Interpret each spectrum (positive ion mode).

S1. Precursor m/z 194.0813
76.0394	999	C2H6NO2+
194.0814	779	C10H12NO3+ precursor
91.0542	468	C7H7+ benzyl/tropylium
176.0814	81
177.0564	31
92.0584	30
77.0434	23
115.0770	21
Identity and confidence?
Neutral formula C10H11NO3 ([M+H]+); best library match Phenylacetylglycine, SMILES N(CC(=O)O)C(=O)Cc1ccccc1. A positional isomer or stereoisomer could give the same spectrum. Compound class: Carboxylic acids and derivatives. Elutes at 3.2 min.

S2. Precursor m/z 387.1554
194.0808	999	C10H12NO3+
175.0804	214
76.0394	198	C2H6NO2+
192.1053	187
91.0546	145	C7H7+
195.0862	123
216.0663	47	C12H10NO3+
176.0801	26
77.0439	22
Identity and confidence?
Ion formula C20H23N2O6+; adduct and structure open. Estimated probability 0.99. Elutes at 3.2 min.

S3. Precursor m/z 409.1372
216.0631	999	C10H11NNaO3+
281.1000	113
217.0685	112
136.0621	107
162.0412	78
192.1048	32
323.1331	20
Identity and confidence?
Ion formula C20H22N2NaO6+; adduct and structure open. This ion alone may not settle the call. Estimated probability 0.97. Elutes at 3.2 min.

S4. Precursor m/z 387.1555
194.0811	999	C10H12NO3+
76.0393	249	C2H6NO2+
91.0543	139	C7H7+
192.1063	115
195.0840	94
175.0805	92
216.0630	34
176.0776	24
What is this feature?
Ion formula C20H23N2O6+; adduct and structure open. Estimated probability 0.99. Elutes at 3.2 min.

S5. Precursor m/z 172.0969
172.0964	999	C8H14NO3+ precursor
76.0389	143	C2H6NO2+ (C6H8O lost)
126.0928	65
99.0814	46	C6H11O+ (C2H3NO2 lost)
97.0668	40
150.0158	27
127.1133	18
155.1027	13
84.9576	11
115.0748	10	C6H11O2+ (C2H3NO lost)
168.0561	10
81.0721	9
132.0080	9
160.0234	9
162.0556	8
84.0815	7	C5H10N+ (C3H4O3 lost)
111.0771	7
143.9998	6
154.0840	5
What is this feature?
C8H14NO3+; most likely C8H13NO3 as [M+H]+. No structure assigned. Class: Carboxylic acids and derivatives. Estimated probability 0.98. Elutes at 3.2 min.

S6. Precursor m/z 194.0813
76.0392	999	C2H6NO2+
194.0811	798	C10H12NO3+ precursor
91.0541	594	C7H7+ benzyl/tropylium
176.0712	51	C10H10NO2+ (H2O lost)
92.0569	29
148.0757	29
Identity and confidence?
[M+H]+, C10H11NO3, O=C(O)CNC(=O)Cc1ccccc1, Phenylacetylglycine [level 2]. Compound class: Organic acids and derivatives > Carboxylic acids and derivatives. Elutes at 3.2 min.

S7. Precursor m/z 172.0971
172.0969	999	C8H14NO3+ precursor
126.0906	110	C7H12NO+ (CH2O2 lost)
76.0394	109	C2H6NO2+ (C6H8O lost)
99.0807	43	C6H11O+ (C2H3NO2 lost)
97.0636	26	C6H9O+ (C2H5NO2 lost)
153.0957	12
81.0720	11
127.1000	10
98.0681	9
150.0253	8
126.9935	8
132.1053	7
135.0753	7
135.0019	7
90.0477	7
96.0478	5
97.0444	5
107.0860	5
What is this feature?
C8H14NO3+; most likely C8H13NO3 as [M+H]+. No structure assigned. Estimated probability 0.91. Elutes at 3.2 min.

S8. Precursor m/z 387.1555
194.0811	999	C10H12NO3+
76.0393	230	C2H6NO2+
91.0537	121	C7H7+
195.0837	89
216.0629	49
What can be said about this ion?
Ion formula C20H23N2O6+; adduct and structure open. Estimated probability 0.99. Elutes at 3.3 min.

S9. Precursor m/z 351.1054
351.1054	999	C15H20NaO8+ precursor
185.0428	190	C6H10NaO5+
189.0513	140	C9H10NaO3+
349.1841	108
186.0478	22
203.0542	20
190.0583	14
254.0533	14
169.0872	12	C9H13O3+
178.0081	12
148.8256	12
145.0512	12
162.0547	12
191.1067	11	C12H15O2+
166.0781	11
306.0331	10
97.0270	10	C3H6NaO2+
107.0828	9
334.1123	9
283.0441	9
99.0475	9
174.0924	9
Annotation?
C15H20NaO8+; most likely C15H20O8 as [M+Na]+. No structure assigned. Estimated probability 0.95. Elutes at 3.4 min.

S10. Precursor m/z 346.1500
121.0640	999	C8H9O+
167.0725	739
180.0860	632	C6H14NO5+
184.0952	467
145.0500	430	C6H9O4+
85.0305	342
327.2007	268
346.1515	249	C15H24NO8+ precursor
163.0600	185	C6H11O5+
182.0362	140
97.0266	130
259.0481	128
133.0867	126	C6H13O3+
344.1614	126
122.0688	122
116.0699	119
168.0696	109
211.1105	105
158.0466	97
180.0575	97
171.1199	91
103.0370	89
Which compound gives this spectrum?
Ion formula C15H24NO8+; adduct and structure open. Estimated probability 0.95. Elutes at 3.4 min.

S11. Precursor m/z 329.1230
121.0645	999	C8H9O+
167.0710	686	C9H11O3+
145.0488	448	C6H9O4+
85.0283	285	C4H5O2+
187.0777	111
159.0803	96	C11H11O+
327.1290	90
233.0802	87	C13H13O4+ (C2H8O4 lost)
185.0786	86
327.0889	86
127.0381	80	C6H7O3+
152.0693	79
311.1095	73
247.0826	71	C10H15O7+ (C5H6O lost)
149.0592	64	C9H9O2+
97.0296	63	C5H5O2+
232.0683	62
281.1364	59
168.0697	58
201.1009	57
251.0259	52
275.0976	52
Annotation?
C15H21O8+; most likely C15H20O8 as [M+H]+. No structure assigned. Estimated probability 0.97. Elutes at 3.4 min.

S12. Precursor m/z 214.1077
196.0959	999	C10H14NO3+ (H2O lost)
93.0697	536	C7H9+
121.0639	429	C8H9O+ (C2H7NO3 lost)
214.1087	275	C10H16NO4+ precursor
76.0393	267	C2H6NO2+
197.0995	220
195.1023	125
95.0468	119
168.1063	111
150.0899	93
84.9601	85
178.0863	63	C10H12NO2+ (2 H2O lost)
129.0427	61
149.0996	61
122.0672	59
143.9959	59
188.0157	59
146.0467	55
165.0584	55
124.9941	53
191.1456	53
105.0444	51
What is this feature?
Ion formula C10H16NO4+; adduct and structure open. Estimated probability 0.98. Elutes at 3.4 min.

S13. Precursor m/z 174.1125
128.1075	999	C7H14NO+ (CH2O2 lost)
174.1118	473	C8H16NO3+ precursor
86.0960	444	C5H12N+ (C3H4O3 lost)
132.1015	350	C6H14NO2+ (C2H2O lost)
156.1048	243
150.0093	150
99.0782	92
129.1119	85
76.0383	66
87.1012	51
78.0438	31
92.9493	29
172.0740	29
150.0364	27
114.0934	25
157.1047	25
156.9925	23
104.0699	20
Best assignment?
Putatively N-acetyl-l-leucine (C8H15NO3, [M+H]+): CC(=O)NC(CC(C)C)C(=O)O No standard was run, so an isomer is possible. Elutes at 3.5 min.

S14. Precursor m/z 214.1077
196.0975	999	C10H14NO3+ (H2O lost)
93.0708	984	C7H9+
214.1071	375	C10H16NO4+ precursor
121.0635	212	C8H9O+ (C2H7NO3 lost)
168.0717	204
182.0818	174	C9H12NO3+ (CH4O lost)
125.9854	163
128.0370	159
191.0730	136
139.0762	121	C8H11O2+ (C2H5NO2 lost)
146.0478	117
149.0599	117	C9H9O2+ (CH7NO2 lost)
96.8995	110
172.0963	110	C8H14NO3+ (C2H2O lost)
147.0497	106
194.0567	106
131.0945	98
195.1024	98
202.0783	98
76.0330	91
155.0027	87
202.1298	83
Identity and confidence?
Ion formula C10H16NO4+; adduct and structure open. Estimated probability 0.94. Elutes at 3.5 min.

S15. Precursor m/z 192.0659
146.0601	999	C9H8NO+ (CH2O2 lost)
192.0664	974	C10H10NO3+ precursor
128.0495	86	C9H6N+ (CH2O2 + H2O lost)
147.0643	73
174.1104	23
149.0157	22
Which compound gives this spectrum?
C10H10NO3+; most likely C10H9NO3 as [M+H]+. No structure assigned. Estimated probability 0.99. Elutes at 3.5 min.
Chance of each structure for C10H9NO3 [M+H]+: (2-oxo-2,3-dihydro-1H-indol-3-yl)acetic acid, O=C(O)CC1C(O)=Nc2ccccc21 22%; 3-oxo-2,4-dihydro-1H-quinoline-2-carboxylic acid, O=C(O)C1Nc2ccccc2CC1=O 6%; 2-oxo-1,2,3,4-tetrahydroquinoline-4-carboxylic acid, O=C(O)C1CC(O)=Nc2ccccc21 3%; 5-hydroxyindole-3-acetic acid, O=C(O)Cc1c[nH]c2ccc(O)cc12 3%; other 66%

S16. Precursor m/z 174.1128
128.1064	999	C7H14NO+ (CH2O2 lost)
86.0975	581	C5H12N+ (C3H4O3 lost)
132.1019	367	C6H14NO2+ (C2H2O lost)
174.1109	352	C8H16NO3+ precursor
156.1022	170	C8H14NO2+ (H2O lost)
150.0161	58
129.1066	39
99.0795	33
156.0610	32
130.0613	29
169.9894	25
98.0671	25
118.0537	25
149.0197	22
78.0426	20
Identity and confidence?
C8H16NO3+; most likely C8H15NO3 as [M+H]+. No structure assigned. Class: Carboxylic acids and derivatives. Estimated probability 0.96. Elutes at 3.5 min.
Chance of each structure for C8H15NO3 [M+H]+: N-acetyl-l-leucine, CC(=O)NC(CC(C)C)C(=O)O 31%; N-Acetyl-allo-isoleucine, CCC(C)C(NC(C)=O)C(=O)O 6%; N-acetyl-d-norleucine, CCCCC(NC(C)=O)C(=O)O 6%; other 57%

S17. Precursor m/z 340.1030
164.0712	999	C9H10NO2+
340.1008	613	C15H18NO8+ precursor
162.0554	207	C9H8NO2+
165.0759	121
338.0887	89
85.0283	59	C4H5O2+
159.0291	59	C6H7O5+
130.0679	48
338.1780	46
141.0151	41
163.0550	36
131.0348	36
218.0852	34
103.0410	34
174.0555	33
123.0446	29
294.0493	28
303.1902	27
147.0639	26
146.0625	25
188.0731	25
246.0410	25
Annotation?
C15H18NO8+; most likely C15H17NO8 as [M+H]+. No structure assigned. Estimated probability 0.92. Elutes at 3.5 min.

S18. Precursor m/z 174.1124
128.1069	999	C7H14NO+ (CH2O2 lost)
86.0966	465	C5H12N+ (C3H4O3 lost)
174.1122	365	C8H16NO3+ precursor
132.1025	271	C6H14NO2+ (C2H2O lost)
146.0597	184
156.1010	171	C8H14NO2+ (H2O lost)
129.1112	102
132.0040	65
150.0111	37
161.0354	27
76.0385	20
Identity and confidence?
Formula C8H15NO3, ion [M+H]+. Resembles N-acetyl-l-leucine (CC(=O)NC(CC(C)C)C(=O)O) but not peak for peak; possibly an isomer. Elutes at 3.5 min.

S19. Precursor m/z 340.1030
164.0706	999	C9H10NO2+
340.1038	564	C15H18NO8+ precursor
162.0560	136	C9H8NO2+
159.0278	107	C6H7O5+
165.0763	101
338.0833	52
306.0476	43
122.0623	41
85.0283	41	C4H5O2+
113.0218	37
141.0198	36
218.0824	32
136.0761	31
206.0846	27
146.0606	24
246.0425	24
127.1120	22
166.1231	21
323.1649	21
Best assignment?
C15H18NO8+; most likely C15H17NO8 as [M+H]+. No structure assigned. Class: Organooxygen compounds. Estimated probability 0.94. Elutes at 3.5 min.

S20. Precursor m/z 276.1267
276.1275	999	C12H22NO4S+ precursor
135.0805	656	C9H11O+
259.0967	641
163.0746	623	C10H11O2+
181.0849	503	C10H13O3+ (C2H9NOS lost)
199.0982	314	C10H15O4+ (C2H7NS lost)
121.0649	170	C8H9O+
260.1021	166
153.0909	162	C9H13O2+
93.0701	140	C7H9+
182.0898	116
107.0495	93	C7H7O+
136.0855	78
137.0626	71	C5H13O2S+
164.0820	67
148.1128	66
261.1055	62
119.0855	61	C9H11+
146.0985	61
91.0537	54	C7H7+
117.0717	53
213.0616	52
Which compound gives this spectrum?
C12H22NO4S+; most likely C12H18O4S as [M+NH4]+. No structure assigned. Estimated probability 0.91. Elutes at 3.6 min.

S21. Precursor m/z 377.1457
377.1460	999	C17H21N4O6+ precursor
243.0869	420
172.0873	82	C10H10N3+
244.0906	57
216.0783	47
359.1321	43	C17H19N4O5+ (H2O lost)
198.0669	40	C11H8N3O+
208.0952	18
200.0845	14
99.0455	11
243.0393	11
173.0889	10
197.0923	9
What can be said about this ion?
Level 2: Riboflavin | C17H20N4O6 | [M+H]+ | Cc1cc2nc3c(=O)[nH]c(=O)nc-3n(CC(O)C(O)C(O)CO)c2cc1C Isomers are not excluded. (Organoheterocyclic compounds > Pteridines and derivatives). Elutes at 3.7 min.

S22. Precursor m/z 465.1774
233.0922	999	C12H13N2O3+
130.0650	895	C9H8N+
234.0947	106
131.0692	79
76.0393	38
158.0607	31
Best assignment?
Ion formula C24H25N4O6+; adduct and structure open. Estimated probability 1.00. Elutes at 3.7 min.

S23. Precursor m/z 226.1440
226.1437	999	C12H20NO3+ precursor
109.1013	530	C8H13+
123.1156	201	C9H15+
180.1396	114	C11H18NO+ (CH2O2 lost)
151.1114	109	C10H15O+ (C2H5NO2 lost)
76.0387	70	C2H6NO2+
81.0690	41	C6H9+
170.0824	38	C8H12NO3+ (C4H8 lost)
158.0818	38	C7H12NO3+ (C5H8 lost)
124.1230	36
208.0951	31
208.1353	31
124.0779	30
109.0666	27
167.1066	27	C10H15O2+ (C2H5NO lost)
179.1127	26
107.0847	24	C8H11+
191.1022	23
85.0656	22	C5H9O+
209.1182	21
133.1011	20
121.0719	20
Identity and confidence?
Ion formula C12H20NO3+; adduct and structure open. Estimated probability 1.00. Elutes at 3.8 min.

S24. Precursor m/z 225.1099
225.1100	999	C10H18NaO4+ precursor
109.1016	65	C8H13+
76.0384	18
123.1170	16	C9H15+
180.1370	16
151.1105	15	C8H16NaO+ (C2H2O3 lost)
208.1319	10
158.0823	8
209.1173	5
110.1047	5
Annotation?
Ion formula C10H18NaO4+; adduct and structure open. This ion alone may not settle the call. Estimated probability 0.98. Elutes at 3.8 min.

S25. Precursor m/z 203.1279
167.1068	999	C10H15O2+ (2 H2O lost)
149.0961	463	C10H13O+ (3 H2O lost)
107.0858	364	C8H11+ (C2H8O4 lost)
121.1022	225	C9H13+ (CH6O4 lost)
97.0635	152	C6H9O+
185.1173	136	C10H17O3+ (H2O lost)
203.1263	123	C10H19O4+ precursor
81.0703	92	C6H9+
150.1007	87
93.0712	62	C7H9+
131.0860	56	C10H11+ (H8O4 lost)
79.0543	48	C6H7+
168.1070	47
105.0687	41	C8H9+ (C2H10O4 lost)
121.0638	40	C8H9O+ (C2H10O3 lost)
127.0730	40
125.0600	39
99.0432	38
139.1114	36
95.0491	34
109.0647	29
167.0448	23
Identity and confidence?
C10H19O4+; most likely C10H18O4 as [M+H]+. No structure assigned. Estimated probability 0.73. Elutes at 3.8 min.

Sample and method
Sample origin: Mus musculus
Instrument: Bruker impact HD (Q-TOF)
Preparation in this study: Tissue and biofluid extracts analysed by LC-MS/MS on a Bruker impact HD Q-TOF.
Time: embryonic day 17.5
Treatment: poly(I:C) (maternal immune stimulation)
Material: urine
Project: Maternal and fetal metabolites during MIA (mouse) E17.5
